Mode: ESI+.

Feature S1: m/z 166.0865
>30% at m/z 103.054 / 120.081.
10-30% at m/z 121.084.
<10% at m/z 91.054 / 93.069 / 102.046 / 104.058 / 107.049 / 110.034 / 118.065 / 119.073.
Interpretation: Neutral formula C9H11NO2 ([M+H]+); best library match Phenylalanine, SMILES NC(Cc1ccccc1)C(=O)O. Class: Organic acids and derivatives / Carboxylic acids and derivatives. It comes off at 0.5 min.
Peak assignments: 120.081 C8H10N+ phenylalanine immonium; 118.065 C8H8N+ (loss of CH4O2); 107.049 C7H7O+ (loss of C2H5NO); 103.054 C8H7+ (loss of CH5NO2); 93.069 C7H9+ (loss of C2H3NO2); 91.054 C7H7+ benzyl/tropylium

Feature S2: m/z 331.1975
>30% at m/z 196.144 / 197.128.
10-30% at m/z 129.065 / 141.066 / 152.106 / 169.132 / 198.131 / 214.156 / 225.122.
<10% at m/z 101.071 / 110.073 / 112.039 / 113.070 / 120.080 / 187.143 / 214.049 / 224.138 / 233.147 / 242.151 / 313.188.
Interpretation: C14H27N4O5+; most likely C14H26N4O5 as [M+H]+. No structure assigned. Estimated probability 0.95. It comes off at 0.6 min.
Candidates for C14H26N4O5 [M+H]+, with the chance of each: Gln-Leu-Ala, CC(C)CC(NC(=O)C(N)CCC(N)=O)C(=O)NC(C)C(=O)O, p=45%; Gln-Ile-Ala, CCC(C)C(NC(=O)C(N)CCC(N)=O)C(=O)NC(C)C(=O)O, p=11%; none of these, p=44%
Peak assignments: 313.188 C14H25N4O4+ (loss of H2O); 225.122 C11H17N2O3+; 224.138 C11H18N3O2+; 197.128 C10H17N2O2+; 196.144 C10H18N3O+; 169.132 C9H17N2O+; 152.106 C9H14NO+; 141.066 C6H9N2O2+; 129.065 C5H9N2O2+; 120.080 C8H10N+; 113.070 C5H9N2O+; 101.071 C4H9N2O+

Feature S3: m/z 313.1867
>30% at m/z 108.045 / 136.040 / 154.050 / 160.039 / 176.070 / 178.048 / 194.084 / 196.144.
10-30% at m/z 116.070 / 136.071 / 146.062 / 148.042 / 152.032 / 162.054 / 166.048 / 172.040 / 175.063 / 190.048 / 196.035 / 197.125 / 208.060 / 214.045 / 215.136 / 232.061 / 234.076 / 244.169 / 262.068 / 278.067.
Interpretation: Ion formula C14H25N4O4+; adduct and structure open. This ion alone may not settle the call. Estimated probability 0.92. It comes off at 0.6 min.
Peak assignments: 197.125 C5H17N4O4+; 196.144 C10H18N3O+; 194.084 C13H10N2+•; 172.040 C10H6NO2+; 162.054 C9H8NO2+; 160.039 C9H6NO2+; 154.050 C7H8NO3+; 152.032 C5H4N4O2+•; 136.071 C3H10N3O3+; 136.040 C7H6NO2+; 116.070 C5H10NO2+; 108.045 C6H6NO+

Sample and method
Source: Homo sapiens
Mass spectrometer: maXis
Preparation in this study: C18 reversed-phase LC-MS/MS, positive polarity, maXis instrument.
Material: stool
Clinical group: inflammatory bowel disease
Method: C18 LC-MS/MS, positive mode, maXis
Data set: IBD Biobank Stool Samples - C18-LC-MS/MS Positive Polarity
Accession: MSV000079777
